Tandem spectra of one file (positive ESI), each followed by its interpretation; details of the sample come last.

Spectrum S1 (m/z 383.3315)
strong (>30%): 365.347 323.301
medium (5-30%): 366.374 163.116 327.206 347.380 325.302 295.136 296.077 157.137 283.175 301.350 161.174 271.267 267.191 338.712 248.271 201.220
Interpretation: Unassigned. RT = 43.8 min

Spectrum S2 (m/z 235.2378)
strong (>30%): 118.123 [C6H16NO+]
weak (<5%): 132.138 [C7H18NO+]
Interpretation: Ion formula C12H31N2O2+; adduct and structure open. RT = 50.0 min

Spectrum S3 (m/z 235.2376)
strong (>30%): 118.123 [C6H16NO+]
weak (<5%): 132.138 [C7H18NO+]
Interpretation: Ion formula C12H31N2O2+; adduct and structure open. RT = 52.8 min

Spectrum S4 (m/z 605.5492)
strong (>30%): 605.549 [C39H73O4+ precursor] 95.086 [C7H11+]
medium (5-30%): 109.101 [C8H13+] 97.101 [C7H13+] 265.252 [C18H33O+] 121.101 [C9H13+] 135.117 [C10H15+] 123.117 [C9H15+] 111.117 [C8H15+] 137.132 [C10H17+] 267.268 [C18H35O+] 247.242 [C18H31+] 149.132 [C11H17+] 107.085 [C8H11+]
weak (<5%): 93.070 [C7H9+] 151.148 [C11H19+] 165.164 [C12H21+] 163.148 [C12H19+]
Interpretation: C39H73O4+; most likely C39H74O5 as [M+H-H2O]+. No structure assigned. Likely class: Glycerolipids. RT = 53.9 min

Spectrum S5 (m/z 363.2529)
strong (>30%): 149.023 [C8H5O3+]
medium (5-30%): 307.109 251.046
weak (<5%): 109.101 [C8H13+] 123.117 [C9H15+] 95.086 207.174 149.128 345.323
Interpretation: C22H35O4+; most likely C22H34O4 as [M+H]+. No structure assigned. Likely class: Benzene and substituted derivatives. RT = 44.3 min.
Possible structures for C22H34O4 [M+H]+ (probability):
- Diheptyl phthalate, CCCCCCCOC(=O)c1ccccc1C(=O)OCCCCCCC 0.09
- 2-tetradecoxycarbonylbenzoic acid, CCCCCCCCCCCCCCOC(=O)c1ccccc1C(=O)O 0.05
- Diisoheptyl phthalate, CC(C)CCCCOC(=O)c1ccccc1C(=O)OCCCCC(C)C 0.04
- something else 0.82

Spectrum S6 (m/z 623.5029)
strong (>30%): 623.503 [C41H67O4+ precursor] 95.086 [C7H11+] 91.054 [C7H7+] 131.086 [C10H11+] 109.101 [C8H13+] 93.070 [C7H9+] 119.086 [C9H11+] 117.070 [C9H9+] 105.070 [C8H9+]
medium (5-30%): 145.101 [C11H13+] 313.274 [C19H37O3+] 129.070 [C10H9+] 133.101 [C10H13+] 107.086 [C8H11+] 239.237 [C16H31O+] 123.117 [C9H15+] 97.101 [C7H13+] 121.101 [C9H13+]
Interpretation: C41H67O4+; most likely C41H68O5 as [M+H-H2O]+. No structure assigned. Likely class: Glycerolipids. RT = 43.7 min

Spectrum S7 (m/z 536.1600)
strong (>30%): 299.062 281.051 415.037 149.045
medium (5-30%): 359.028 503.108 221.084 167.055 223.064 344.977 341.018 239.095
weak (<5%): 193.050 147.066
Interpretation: No confident match or formula. RT = 45.6 min

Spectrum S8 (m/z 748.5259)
strong (>30%): 361.274 [C23H37O3+] 184.073 [C5H15NO4P+] 388.261 [C20H39NO4P+]
medium (5-30%): 203.179 [C15H23+] 119.085 [C9H11+] 290.284 [C20H36N+] 133.101 [C10H13+] 129.055 [C6H9O3+] 95.086 [C7H11+] 91.054 [C7H7+] 121.101 [C9H13+] 269.226 [C20H29+] 105.070 [C8H9+] 93.070 [C7H9+] 185.077 131.085 [C10H11+] 107.085 [C8H11+] 147.117 [C11H15+]
Interpretation: Ion formula C43H75NO7P+; adduct and structure open. Likely class: Glycerophospholipids. RT = 53.0 min

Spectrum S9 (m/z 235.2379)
strong (>30%): 118.123 [C6H16NO+]
medium (5-30%): 132.138 [C7H18NO+]
weak (<5%): 179.107
Interpretation: Ion formula C12H31N2O2+; adduct and structure open. RT = 48.7 min

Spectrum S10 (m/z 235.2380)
strong (>30%): 118.123 [C6H16NO+]
weak (<5%): 132.138 [C7H18NO+]
Interpretation: Ion formula C12H31N2O2+; adduct and structure open. RT = 46.6 min

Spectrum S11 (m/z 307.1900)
strong (>30%): 149.023 [C8H5O3+] 226.886
medium (5-30%): 121.032 167.038 251.047 109.101 [C8H13+] 164.921 289.201 123.117 [C9H15+] 107.086 [C8H11+] 123.080 [C8H11O+] 251.140 121.101 [C9H13+]
weak (<5%): 149.134 97.860 234.108 177.126 169.087 [C9H13O3+]
Interpretation: C18H27O4+; most likely C18H26O4 as [M+H]+. No structure assigned. Likely class: Benzene and substituted derivatives. RT = 45.2 min

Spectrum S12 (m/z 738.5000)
strong (>30%): 597.484 [C37H66NaO4+] 164.008 [C2H8NNaO4P+] 575.503 695.461 [C37H69NaO8P+] 120.966
medium (5-30%): 738.504 [C39H74NNaO8P+ precursor] 439.223 [C21H37NaO6P+]
weak (<5%): 145.997 615.501 415.222
Interpretation: C39H74NNaO8P+; most likely C39H74NO8P as [M+Na]+. No structure assigned. RT = 53.7 min

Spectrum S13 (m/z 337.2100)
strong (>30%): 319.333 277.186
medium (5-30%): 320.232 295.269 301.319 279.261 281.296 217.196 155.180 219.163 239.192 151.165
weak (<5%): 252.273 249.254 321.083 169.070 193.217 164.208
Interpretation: No annotation. RT = 53.2 min

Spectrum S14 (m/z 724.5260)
strong (>30%): 361.274 [C23H37O3+] 364.261
medium (5-30%): 266.284 [C18H36N+] 203.179 [C15H23+] 119.086 [C9H11+] 129.055 [C6H9O3+] 133.101 [C10H13+] 95.086 [C7H11+] 91.054 [C7H7+] 121.101 [C9H13+] 269.226 [C20H29+] 105.070 [C8H9+] 93.070 [C7H9+] 107.086 [C8H11+] 131.086 [C10H11+] 147.117 [C11H15+] 117.070 [C9H9+] 157.101 [C12H13+]
Interpretation: Ion formula C41H75NO7P+; adduct and structure open. RT = 55.0 min

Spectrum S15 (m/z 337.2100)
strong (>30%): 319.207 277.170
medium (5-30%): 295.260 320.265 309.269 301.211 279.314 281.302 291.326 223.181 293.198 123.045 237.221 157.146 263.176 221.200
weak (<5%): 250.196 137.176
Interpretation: Unknown. RT = 48.7 min

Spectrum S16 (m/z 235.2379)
strong (>30%): 118.123 [C6H16NO+]
weak (<5%): 132.138 [C7H18NO+]
Interpretation: Ion formula C12H31N2O2+; adduct and structure open. RT = 47.7 min

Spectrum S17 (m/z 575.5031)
strong (>30%): 575.504 [C37H67O4+ precursor] 95.086 [C7H11+] 109.101 [C8H13+]
medium (5-30%): 123.117 [C9H15+] 263.237 [C18H31O+] 121.101 [C9H13+] 97.101 [C7H13+] 137.133 [C10H17+] 239.237 [C16H31O+] 135.117 [C10H15+] 93.070 [C7H9+] 149.132 [C11H17+] 107.086 [C8H11+] 133.101 [C10H13+] 163.148 [C12H19+] 147.117 [C11H15+] 175.148 [C13H19+] 111.117 [C8H15+]
Interpretation: C37H67O4+; most likely C37H68O5 as [M+H-H2O]+. No structure assigned. Likely class: Glycerolipids. RT = 45.1 min

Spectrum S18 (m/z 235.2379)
strong (>30%): 118.123 [C6H16NO+]
medium (5-30%): 132.138 [C7H18NO+]
Interpretation: Ion formula C12H31N2O2+; adduct and structure open. RT = 45.4 min

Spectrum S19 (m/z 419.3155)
strong (>30%): 149.023 [C8H5O3+]
weak (<5%): 95.086 [C7H11+] 401.376 109.101 167.070 123.041 202.115 121.102 369.349 165.898 123.080 271.132 155.104
Interpretation: Ion formula C26H43O4+; adduct and structure open. Likely class: Benzene and substituted derivatives. RT = 50.8 min.
Possible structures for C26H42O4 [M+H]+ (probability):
- Diisononyl phthalate, CC(C)CCCCCCOC(=O)c1ccccc1C(=O)OCCCCCCC(C)C 0.06
- Octyl decyl phthalate, CCCCCCCCCCOC(=O)c1ccccc1C(=O)OCCCCCCCC 0.06
- 1-O-dodecyl 2-O-(4-methylpentyl) benzene-1,2-dicarboxylate, CCCCCCCCCCCCOC(=O)c1ccccc1C(=O)OCCCC(C)C 0.05
- Dinonyl phthalate, CCCCCCCCCOC(=O)c1ccccc1C(=O)OCCCCCCCCC 0.04
- Di(2-nonyl) phthalate, CCCCCCCC(C)OC(=O)c1ccccc1C(=O)OC(C)CCCCCCC 0.03
- something else 0.76

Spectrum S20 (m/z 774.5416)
strong (>30%): 385.274 292.300 [C20H38N+] 91.054 [C7H7+] 93.070 [C7H9+] 390.277 119.086 [C9H11+] 105.070 [C8H9+]
medium (5-30%): 131.086 [C10H11+] 184.073 [C5H15NO4P+] 95.086 [C7H11+] 107.086 [C8H11+] 117.070 [C9H9+] 145.101 [C11H13+] 133.101 [C10H13+] 121.101 [C9H13+] 147.117 [C11H15+] 159.117 [C12H15+] 109.101 [C8H13+]
Interpretation: PE O-40:8, C45H76NO7P, [M+H]+ (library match). Sum composition; the individual chains are not resolved. RT = 54.7 min

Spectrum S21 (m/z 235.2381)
strong (>30%): 118.123 [C6H16NO+]
weak (<5%): 132.138 [C7H18NO+]
Interpretation: Ion formula C12H31N2O2+; adduct and structure open. RT = 44.1 min

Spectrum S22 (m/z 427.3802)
strong (>30%): 185.117 [C10H17O3+] 203.127 [C10H19O4+] 111.044 [C6H7O2+] 139.112 [C9H15O+] 129.055 [C6H9O3+]
medium (5-30%): 101.060 [C5H9O2+] 121.101 [C9H13+] 267.125 253.146 149.096 [C10H13O+] 257.109
weak (<5%): 329.131 311.316 409.340 157.016 99.991
Interpretation: C26H51O4+; most likely C26H50O4 as [M+H]+. No structure assigned. Likely class: Fatty Acyls. RT = 47.4 min.
Possible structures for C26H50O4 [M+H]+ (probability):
- bis (2ethylhexyl) sebacate, CCCCC(CC)COC(=O)CCCCCCCCC(=O)OCC(CC)CCCC 0.22
- Dioctyl sebacate, CCCCCCCCOC(=O)CCCCCCCCC(=O)OCCCCCCCC 0.09
- something else 0.69

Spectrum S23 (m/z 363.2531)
strong (>30%): 149.023 [C8H5O3+]
medium (5-30%): 363.256 [C22H35O4+ precursor] 307.110 251.046 109.101 [C8H13+]
weak (<5%): 123.116 [C9H15+] 95.085 [C7H11+] 345.219 133.086 275.199 192.090 319.173 117.157 111.080 108.074 107.041 120.963 305.047
Interpretation: C22H35O4+; most likely C22H34O4 as [M+H]+. No structure assigned. Likely class: Benzene and substituted derivatives. RT = 46.0 min.
Possible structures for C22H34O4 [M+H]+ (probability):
- Diheptyl phthalate, CCCCCCCOC(=O)c1ccccc1C(=O)OCCCCCCC 0.09
- 2-tetradecoxycarbonylbenzoic acid, CCCCCCCCCCCCCCOC(=O)c1ccccc1C(=O)O 0.05
- Diisoheptyl phthalate, CC(C)CCCCOC(=O)c1ccccc1C(=O)OCCCCC(C)C 0.04
- something else 0.82

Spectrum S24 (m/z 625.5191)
strong (>30%): 339.289 [C21H39O3+] 625.517 [C41H69O4+ precursor] 95.086 [C7H11+] 91.054 [C7H7+] 109.101 [C8H13+] 119.086 [C9H11+] 105.070 [C8H9+] 135.117 [C10H15+] 121.101 [C9H13+]
medium (5-30%): 131.086 [C10H11+] 117.070 [C9H9+] 133.101 [C10H13+] 107.085 [C8H11+] 93.070 [C7H9+] 203.179 [C15H23+] 145.101 [C11H13+] 97.102 [C7H13+] 123.117 [C9H15+]
Interpretation: C41H69O4+; most likely C41H70O5 as [M+H-H2O]+. No structure assigned. RT = 44.2 min

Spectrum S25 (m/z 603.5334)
strong (>30%): 603.533 [C39H71O4+ precursor] 95.086 [C7H11+] 109.101 [C8H13+]
medium (5-30%): 123.117 [C9H15+] 97.101 [C7H13+] 263.236 [C18H31O+] 121.101 [C9H13+] 135.117 [C10H15+] 111.117 [C8H15+] 137.132 [C10H17+] 107.085 [C8H11+] 93.070 [C7H9+] 267.268 [C18H35O+] 133.101 [C10H13+] 149.132 [C11H17+] 161.132 [C12H17+] 151.148 [C11H19+] 147.116 [C11H15+]
Interpretation: C39H71O4+; most likely C39H72O5 as [M+H-H2O]+. No structure assigned. Likely class: Glycerolipids. RT = 50.7 min

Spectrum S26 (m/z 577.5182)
strong (>30%): 577.518 [C37H69O4+ precursor] 95.086 [C7H11+] 109.101 [C8H13+]
medium (5-30%): 97.101 [C7H13+] 265.253 [C18H33O+] 123.117 [C9H15+] 135.117 [C10H15+] 121.101 [C9H13+] 239.237 [C16H31O+] 111.117 [C8H15+] 149.132 [C11H17+] 137.132 [C10H17+] 247.242 [C18H31+] 151.148 [C11H19+]
weak (<5%): 107.086 [C8H11+] 165.164 [C12H21+] 163.148 [C12H19+] 125.133 [C9H17+]
Interpretation: Ion formula C37H69O4+; adduct and structure open. RT = 48.9 min

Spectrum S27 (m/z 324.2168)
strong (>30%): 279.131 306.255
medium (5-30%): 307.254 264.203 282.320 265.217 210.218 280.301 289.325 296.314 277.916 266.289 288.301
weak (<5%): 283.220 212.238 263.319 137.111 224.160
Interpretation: Unassigned. RT = 52.1 min

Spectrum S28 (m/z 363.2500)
strong (>30%): 149.023 [C8H5O3+]
medium (5-30%): 251.046 109.101 [C8H13+]
weak (<5%): 123.117 [C9H15+] 307.108 137.096 [C9H13O+] 320.831 123.080 [C8H11O+] 275.040 253.720 149.186 128.955 205.190 166.932
Interpretation: C22H35O4+; most likely C22H34O4 as [M+H]+. No structure assigned. Likely class: Benzene and substituted derivatives. RT = 47.2 min.
Possible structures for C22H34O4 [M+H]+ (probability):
- Diheptyl phthalate, CCCCCCCOC(=O)c1ccccc1C(=O)OCCCCCCC 0.09
- 2-tetradecoxycarbonylbenzoic acid, CCCCCCCCCCCCCCOC(=O)c1ccccc1C(=O)O 0.05
- Diisoheptyl phthalate, CC(C)CCCCOC(=O)c1ccccc1C(=O)OCCCCC(C)C 0.04
- something else 0.82

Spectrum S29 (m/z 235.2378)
strong (>30%): 118.123 [C6H16NO+]
medium (5-30%): 132.138 [C7H18NO+]
weak (<5%): 179.106
Interpretation: Ion formula C12H31N2O2+; adduct and structure open. RT = 54.1 min

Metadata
Source: Mus musculus; MERS coronavirus
Acquired on: LTQ Orbitrap Velos
Study design: Lipidomics of lungs from hDPP4 transgenic mice infected with mouse-adapted icMERS-CoV at two doses, compared with mock-infected controls, sampled on days 2, 4 and 7. The study is part of a multi-omics compendium of host responses to viral infection.
Treatment: icMERS-CoV MA1 infection, 5x10^4 pfu
Time: day 7
Method: lipidomics LC-MS/MS positive mode, LTQ Orbitrap Velos, HSS T3
Strain: C57BL/6J-hDPP4
Dose: 5x10^4 pfu
Material: lung
Data set: Mouse lung lipidome response to an icMERS coronavirus MM001
Accession: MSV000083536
